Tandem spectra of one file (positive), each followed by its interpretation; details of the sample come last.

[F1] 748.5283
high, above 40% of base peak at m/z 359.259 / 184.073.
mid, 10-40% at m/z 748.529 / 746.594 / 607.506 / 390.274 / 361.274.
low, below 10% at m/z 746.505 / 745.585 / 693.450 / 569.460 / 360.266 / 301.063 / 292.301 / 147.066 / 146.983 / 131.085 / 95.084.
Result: The ion is C43H75NO7P+. Class: Glycerophospholipids. Estimated probability 1.00. Retention time: 12.7 min.
Assigned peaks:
  131.085: C10H11+
  146.983: C4H4O4P+
  184.073: C5H15NO4P+
  359.259: C26H33N+•
  361.274: C26H35N+•
  390.274: C20H41NO4P+
  607.506: C41H67O3+
  748.529: C43H75NO7P+ (precursor)

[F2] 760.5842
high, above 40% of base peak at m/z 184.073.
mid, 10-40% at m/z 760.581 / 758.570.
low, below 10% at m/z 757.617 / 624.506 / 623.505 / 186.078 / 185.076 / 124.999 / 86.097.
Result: PC 34:1, C42H82NO8P, [M+H]+; phosphatidylcholine by its class-specific fragments. Retention time: 12.7 min.
Assigned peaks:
  124.999: C2H6O4P+
  184.073: C5H15NO4P+
  760.581: C42H83NO8P+ (precursor)

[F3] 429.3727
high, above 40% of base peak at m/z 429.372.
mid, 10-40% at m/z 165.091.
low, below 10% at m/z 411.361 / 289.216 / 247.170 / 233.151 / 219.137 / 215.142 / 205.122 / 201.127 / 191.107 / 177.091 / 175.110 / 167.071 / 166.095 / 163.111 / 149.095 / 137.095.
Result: The ion is C29H49O2+. Class: Prenol lipids. Estimated probability 0.98. Retention time: 12.8 min.
Assigned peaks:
  137.095: C9H13O+
  149.095: C10H13O+
  163.111: C11H15O+
  165.091: C10H13O2+
  177.091: C11H13O2+
  201.127: C14H17O+
  205.122: C13H17O2+
  215.142: C15H19O+
  219.137: C14H19O2+
  411.361: C29H47O+ (loss of H2O)
  429.372: C29H49O2+ (precursor)

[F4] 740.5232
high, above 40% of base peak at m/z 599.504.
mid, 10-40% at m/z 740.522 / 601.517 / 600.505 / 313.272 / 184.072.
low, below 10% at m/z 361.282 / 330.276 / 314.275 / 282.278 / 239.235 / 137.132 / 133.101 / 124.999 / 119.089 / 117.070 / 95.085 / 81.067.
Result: The ion is C41H75NO8P+. Class: Glycerophospholipids. Estimated probability 1.00. Retention time: 12.8 min.
Assigned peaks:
  95.085: C7H11+
  133.101: C10H13+
  184.072: C5H15NO4P+
  282.278: C18H36NO+
  313.272: C19H37O3+
  601.517: C39H69O4+
  740.522: C41H75NO8P+ (precursor)

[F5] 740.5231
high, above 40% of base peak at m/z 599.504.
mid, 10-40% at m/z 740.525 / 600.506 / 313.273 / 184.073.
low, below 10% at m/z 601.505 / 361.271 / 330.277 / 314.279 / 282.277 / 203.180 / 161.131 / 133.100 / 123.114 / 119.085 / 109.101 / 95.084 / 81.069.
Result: The ion is C41H75NO8P+. Class: Glycerophospholipids. Estimated probability 1.00. Retention time: 12.8 min.
Assigned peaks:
  95.084: C7H11+
  109.101: C8H13+
  184.073: C5H15NO4P+
  203.180: C15H23+
  313.273: C19H37O3+
  330.277: C22H36NO+
  740.525: C41H75NO8P+ (precursor)

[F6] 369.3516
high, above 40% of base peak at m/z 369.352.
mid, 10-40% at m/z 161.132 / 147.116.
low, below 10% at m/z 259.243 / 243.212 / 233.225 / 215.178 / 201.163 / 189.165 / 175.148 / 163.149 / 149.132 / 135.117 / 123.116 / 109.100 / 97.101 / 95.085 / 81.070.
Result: The ion is C27H45+. Class: Steroids and steroid derivatives. Estimated probability 1.00. Retention time: 13.1 min.
Assigned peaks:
  81.070: C6H9+
  95.085: C7H11+
  97.101: C7H13+
  109.100: C8H13+
  123.116: C9H15+
  135.117: C10H15+
  147.116: C11H15+
  149.132: C11H17+
  161.132: C12H17+
  175.148: C13H19+
  201.163: C15H21+
  215.178: C16H23+
  233.225: C17H29+
  369.352: C27H45+ (precursor)

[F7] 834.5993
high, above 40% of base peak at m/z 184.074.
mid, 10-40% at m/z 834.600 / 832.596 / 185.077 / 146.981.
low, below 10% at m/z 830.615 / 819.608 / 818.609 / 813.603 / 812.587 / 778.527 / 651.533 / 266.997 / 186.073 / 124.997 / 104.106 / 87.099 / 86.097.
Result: The ion is C46H86NNaO8P+. Class: Glycerophospholipids. Another ion of the same compound would help confirm this. Estimated probability 0.95. Retention time: 13.2 min.
Assigned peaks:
  146.981: C2H5NaO4P+
  184.074: C12H10NO+
  651.533: C43H71O4+
  834.600: C46H86NNaO8P+ (precursor)

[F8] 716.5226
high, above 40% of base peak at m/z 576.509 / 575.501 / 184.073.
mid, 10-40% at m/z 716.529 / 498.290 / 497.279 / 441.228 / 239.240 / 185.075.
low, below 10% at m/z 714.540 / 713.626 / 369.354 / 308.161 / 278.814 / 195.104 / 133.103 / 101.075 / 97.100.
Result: The ion is C39H75NO8P+. Class: Glycerophospholipids. Estimated probability 1.00. Retention time: 13.2 min.
Assigned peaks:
  97.100: C7H13+
  184.073: C5H15NO4P+
  308.161: C13H27NO5P+
  575.501: C37H67O4+
  576.509: C33H71NO4P+

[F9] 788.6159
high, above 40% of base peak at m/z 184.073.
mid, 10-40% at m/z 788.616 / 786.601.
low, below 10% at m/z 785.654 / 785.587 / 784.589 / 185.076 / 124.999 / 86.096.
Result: [M+H]+ of PC 36:1, C44H86NO8P (rule-based lipid annotation). Retention time: 13.2 min.
Assigned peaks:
  124.999: C2H6O4P+
  184.073: C5H15NO4P+
  788.616: C44H87NO8P+ (precursor)

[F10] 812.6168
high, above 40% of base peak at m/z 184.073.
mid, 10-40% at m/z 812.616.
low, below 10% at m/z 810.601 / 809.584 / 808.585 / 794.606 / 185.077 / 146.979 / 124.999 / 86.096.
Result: C46H87NO8P+; most likely C46H86NO8P as [M+H]+. No structure assigned. Class: Glycerophospholipids. Estimated probability 0.98. Retention time: 13.2 min.
Assigned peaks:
  184.073: C5H15NO4P+
  812.616: C46H87NO8P+ (precursor)

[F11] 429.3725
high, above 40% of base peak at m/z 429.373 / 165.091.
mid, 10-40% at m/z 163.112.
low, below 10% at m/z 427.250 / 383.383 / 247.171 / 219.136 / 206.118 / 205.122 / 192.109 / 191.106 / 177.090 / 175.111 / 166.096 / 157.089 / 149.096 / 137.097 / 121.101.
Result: The ion is C29H49O2+. Class: Prenol lipids. Estimated probability 0.98. Retention time: 13.3 min.
Assigned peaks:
  121.101: C9H13+
  149.096: C10H13O+
  163.112: C11H15O+
  165.091: C10H13O2+
  175.111: C12H15O+
  177.090: C11H13O2+
  191.106: C12H15O2+
  205.122: C13H17O2+
  219.136: C14H19O2+
  429.373: C29H49O2+ (precursor)
Ranked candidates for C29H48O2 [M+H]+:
  Cc1c(C)c2c(c(C)c1O)CCC(C)(C=CCC(C)CCCC(C)CCCC(C)C)O2 26%
  other 74%

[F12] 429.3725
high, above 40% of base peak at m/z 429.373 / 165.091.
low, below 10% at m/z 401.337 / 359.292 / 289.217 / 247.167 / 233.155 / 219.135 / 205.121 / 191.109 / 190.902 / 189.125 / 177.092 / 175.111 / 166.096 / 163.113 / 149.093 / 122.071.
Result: The ion is C29H49O2+. Estimated probability 0.99. Retention time: 13.3 min.
Assigned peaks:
  165.091: C10H13O2+
  175.111: C12H15O+
  205.121: C13H17O2+
  359.292: C24H39O2+ (loss of C5H10)
  429.373: C29H49O2+ (precursor)

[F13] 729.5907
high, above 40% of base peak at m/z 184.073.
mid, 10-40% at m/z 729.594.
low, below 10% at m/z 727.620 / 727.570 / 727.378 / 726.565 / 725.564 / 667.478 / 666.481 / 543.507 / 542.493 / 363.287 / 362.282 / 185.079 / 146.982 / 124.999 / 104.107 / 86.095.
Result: Lipid SM 36:2;O2 (C41H81N2O6P, [M+H]+); chains and positions are not fixed. Estimated probability 0.98. Retention time: 13.4 min.
Assigned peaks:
  124.999: C2H6O4P+
  184.073: C5H15NO4P+
  729.594: C41H82N2O6P+ (precursor)

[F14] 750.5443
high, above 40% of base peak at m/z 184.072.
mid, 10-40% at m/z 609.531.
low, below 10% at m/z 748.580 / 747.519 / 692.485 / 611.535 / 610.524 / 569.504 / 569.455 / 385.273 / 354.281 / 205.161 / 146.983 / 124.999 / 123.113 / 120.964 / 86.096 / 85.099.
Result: The ion is C43H77NO7P+. Class: Glycerophospholipids. Estimated probability 0.97. Retention time: 13.4 min.
Assigned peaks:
  86.096: C5H12N+
  124.999: C2H6O4P+
  184.072: C5H15NO4P+
  385.273: C25H37O3+

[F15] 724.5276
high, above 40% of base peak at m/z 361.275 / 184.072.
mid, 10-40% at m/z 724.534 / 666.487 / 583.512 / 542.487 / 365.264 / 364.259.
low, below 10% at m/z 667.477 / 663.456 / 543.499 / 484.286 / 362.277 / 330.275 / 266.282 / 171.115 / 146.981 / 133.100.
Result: The ion is C41H75NO7P+. Class: Glycerophospholipids. Estimated probability 0.99. Retention time: 13.4 min.
Assigned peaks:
  133.100: C10H13+
  171.115: C13H15+
  184.072: C5H15NO4P+
  361.275: C26H35N+•
  364.259: C18H39NO4P+
  724.534: C41H75NO7P+ (precursor)

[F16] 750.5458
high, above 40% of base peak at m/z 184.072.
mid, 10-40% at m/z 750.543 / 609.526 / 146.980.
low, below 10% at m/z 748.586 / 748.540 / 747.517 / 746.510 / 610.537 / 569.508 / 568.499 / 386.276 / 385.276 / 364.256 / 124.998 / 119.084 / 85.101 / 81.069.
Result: The ion is C43H77NO7P+. Class: Glycerophospholipids. Estimated probability 0.97. Retention time: 13.4 min.
Assigned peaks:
  85.101: C6H13+
  184.072: C5H15NO4P+
  569.508: C42H65+
  750.543: C43H77NO7P+ (precursor)

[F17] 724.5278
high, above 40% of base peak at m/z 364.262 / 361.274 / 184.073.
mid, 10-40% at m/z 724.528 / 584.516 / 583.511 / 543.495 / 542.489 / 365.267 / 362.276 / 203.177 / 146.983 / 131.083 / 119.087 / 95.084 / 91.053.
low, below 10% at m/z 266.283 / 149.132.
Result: The ion is C41H75NO7P+. Class: Glycerophospholipids. Estimated probability 0.99. Retention time: 13.4 min.
Assigned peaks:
  91.053: C7H7+
  95.084: C7H11+
  146.983: C4H4O4P+
  149.132: C11H17+
  184.073: C5H15NO4P+
  266.283: C18H36N+
  361.274: C23H37O3+
  364.262: C25H34NO+
  584.516: C35H71NO3P+
  724.528: C41H75NO7P+ (precursor)

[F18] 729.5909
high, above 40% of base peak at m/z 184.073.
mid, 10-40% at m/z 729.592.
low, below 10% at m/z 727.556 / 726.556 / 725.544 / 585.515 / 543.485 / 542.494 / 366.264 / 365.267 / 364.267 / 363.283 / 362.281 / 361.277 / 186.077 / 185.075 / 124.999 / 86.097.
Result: SM 36:2;O2, C41H81N2O6P, [M+H]+; sphingomyelin by its class-specific fragments. Sum composition; the individual chains are not resolved. Retention time: 13.5 min.
Assigned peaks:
  124.999: C2H6O4P+
  184.073: C5H15NO4P+
  362.281: C19H41NO3P+
  729.592: C41H82N2O6P+ (precursor)

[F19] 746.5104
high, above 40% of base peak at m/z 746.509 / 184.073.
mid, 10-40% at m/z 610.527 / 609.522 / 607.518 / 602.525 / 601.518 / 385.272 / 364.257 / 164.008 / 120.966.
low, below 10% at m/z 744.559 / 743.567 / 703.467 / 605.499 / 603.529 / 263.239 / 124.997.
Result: The ion is C41H74NNaO7P+. Class: Glycerophospholipids. Another ion of the same compound would help confirm this. Estimated probability 0.93. Retention time: 13.5 min.
Assigned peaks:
  164.008: C2H8NNaO4P+
  385.272: C25H37O3+
  601.518: C39H69O4+
  703.467: C39H69NaO7P+ (loss of C2H5N)
  746.509: C41H74NNaO7P+ (precursor)

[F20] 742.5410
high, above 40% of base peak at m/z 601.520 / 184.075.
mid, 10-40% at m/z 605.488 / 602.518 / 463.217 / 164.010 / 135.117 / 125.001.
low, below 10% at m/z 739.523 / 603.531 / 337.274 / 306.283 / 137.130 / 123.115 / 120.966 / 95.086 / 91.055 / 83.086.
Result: The ion is C41H77NO8P+. Class: Glycerophospholipids. Estimated probability 0.99. Retention time: 13.5 min.
Assigned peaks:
  83.086: C6H11+
  95.086: C7H11+
  135.117: C10H15+
  164.010: C4H7NO4P+
  184.075: C12H10NO+
  603.531: C39H71O4+
  605.488: C34H70O6P+

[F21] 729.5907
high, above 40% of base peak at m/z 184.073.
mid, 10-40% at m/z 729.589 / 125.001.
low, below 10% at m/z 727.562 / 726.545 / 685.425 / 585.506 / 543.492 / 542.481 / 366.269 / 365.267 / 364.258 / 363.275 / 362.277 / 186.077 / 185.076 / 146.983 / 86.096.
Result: Lipid SM 36:2;O2 (C41H81N2O6P, [M+H]+); chains and positions are not fixed. Estimated probability 0.95. Retention time: 13.5 min.
Assigned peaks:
  184.073: C5H15NO4P+
  729.589: C41H82N2O6P+ (precursor)

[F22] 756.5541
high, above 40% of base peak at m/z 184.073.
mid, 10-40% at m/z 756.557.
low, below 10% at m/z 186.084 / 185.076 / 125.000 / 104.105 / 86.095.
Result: Fragments are those of a phosphatidylcholine. Mass fits PC 34:3, C42H78NO8P, as [M+H]+. Only the total of carbons and double bonds is known. Retention time: 13.6 min.
Assigned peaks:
  86.095: C5H12N+
  125.000: C2H6O4P+
  184.073: C5H15NO4P+
  756.557: C42H79NO8P+ (precursor)

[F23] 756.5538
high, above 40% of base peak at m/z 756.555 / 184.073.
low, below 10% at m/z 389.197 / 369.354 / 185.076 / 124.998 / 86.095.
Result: Lipid: PC 34:3 (C42H78NO8P, [M+H]+). Retention time: 13.6 min.
Assigned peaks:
  184.073: C5H15NO4P+
  756.555: C42H79NO8P+ (precursor)

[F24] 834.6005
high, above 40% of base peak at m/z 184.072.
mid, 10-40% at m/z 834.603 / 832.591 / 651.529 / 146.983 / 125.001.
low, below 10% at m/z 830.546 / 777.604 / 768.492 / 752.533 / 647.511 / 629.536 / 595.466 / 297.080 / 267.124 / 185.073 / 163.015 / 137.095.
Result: C48H85NO8P+; most likely C48H84NO8P as [M+H]+. No structure assigned. Class: Glycerophospholipids. Estimated probability 0.98. Retention time: 13.7 min.
Assigned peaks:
  137.095: C9H13O+
  146.983: C4H4O4P+
  163.015: C5H8O4P+
  184.072: C5H15NO4P+
  595.466: C32H68O7P+
  651.529: C36H76O7P+
  752.533: C46H75NO5P+ (loss of C2H10O3)
  834.603: C48H85NO8P+ (precursor)

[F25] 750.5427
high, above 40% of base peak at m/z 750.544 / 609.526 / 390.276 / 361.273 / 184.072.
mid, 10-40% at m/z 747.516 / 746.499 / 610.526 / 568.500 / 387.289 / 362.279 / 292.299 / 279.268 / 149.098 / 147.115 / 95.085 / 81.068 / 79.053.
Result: The ion is C43H77NO7P+. Class: Glycerophospholipids. Estimated probability 1.00. Retention time: 13.7 min.
Assigned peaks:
  79.053: C6H7+
  95.085: C7H11+
  184.072: C5H15NO4P+
  279.268: C19H35O+
  292.299: C20H38N+
  361.273: C23H37O3+
  387.289: C25H39O3+
  750.544: C43H77NO7P+ (precursor)

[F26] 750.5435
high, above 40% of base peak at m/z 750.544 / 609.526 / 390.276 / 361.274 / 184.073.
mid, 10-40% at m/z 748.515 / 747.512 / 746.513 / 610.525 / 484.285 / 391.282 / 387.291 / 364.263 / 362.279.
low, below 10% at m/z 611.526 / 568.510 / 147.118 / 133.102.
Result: The ion is C43H77NO7P+. Class: Glycerophospholipids. Estimated probability 1.00. Retention time: 13.7 min.
Assigned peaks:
  184.073: C5H15NO4P+
  361.274: C26H35N+•
  364.263: C25H34NO+
  387.291: C28H37N+•
  390.276: C20H41NO4P+
  750.544: C43H77NO7P+ (precursor)

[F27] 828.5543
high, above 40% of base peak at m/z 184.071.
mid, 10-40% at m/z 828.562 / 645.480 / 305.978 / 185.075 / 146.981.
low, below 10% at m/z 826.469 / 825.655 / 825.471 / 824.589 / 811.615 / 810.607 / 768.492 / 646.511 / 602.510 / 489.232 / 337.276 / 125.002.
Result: C48H79NO8P+; most likely C48H78NO8P as [M+H]+. No structure assigned. Class: Glycerophospholipids. Estimated probability 0.94. Retention time: 13.8 min.
Assigned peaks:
  184.071: C9H12O4+•
  602.510: C38H68NO4+
  768.492: C45H71NO7P+ (loss of C3H8O)

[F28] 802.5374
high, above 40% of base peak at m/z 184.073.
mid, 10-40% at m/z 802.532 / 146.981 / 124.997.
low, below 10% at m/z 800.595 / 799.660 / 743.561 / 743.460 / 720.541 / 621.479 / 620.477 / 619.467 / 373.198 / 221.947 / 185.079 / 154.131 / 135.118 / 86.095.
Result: Lipid PC 38:8 (C46H76NO8P, [M+H]+); chains and positions are not fixed. Estimated probability 0.91. Retention time: 13.9 min.
Assigned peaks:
  184.073: C5H15NO4P+
  619.467: C34H68O7P+
  620.477: C37H67NO4P+
  802.532: C46H77NO8P+ (precursor)

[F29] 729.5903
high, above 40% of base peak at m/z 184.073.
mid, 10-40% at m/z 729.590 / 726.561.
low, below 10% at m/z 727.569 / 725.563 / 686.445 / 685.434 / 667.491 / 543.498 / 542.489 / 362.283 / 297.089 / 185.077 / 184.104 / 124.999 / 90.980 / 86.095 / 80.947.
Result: [M+H]+ of SM 36:2;O2, C41H81N2O6P (rule-based lipid annotation). Retention time: 14.0 min.
Assigned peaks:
  124.999: C2H6O4P+
  184.073: C5H15NO4P+
  729.590: C41H82N2O6P+ (precursor)

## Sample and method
Source: Homo sapiens
Mass spectrometer: maXis 4G
Preparation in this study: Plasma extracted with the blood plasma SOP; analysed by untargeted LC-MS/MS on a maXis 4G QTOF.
Clinical group: liver cirrhosis
Material: blood plasma
Data set: Nobel twin study blood plasma
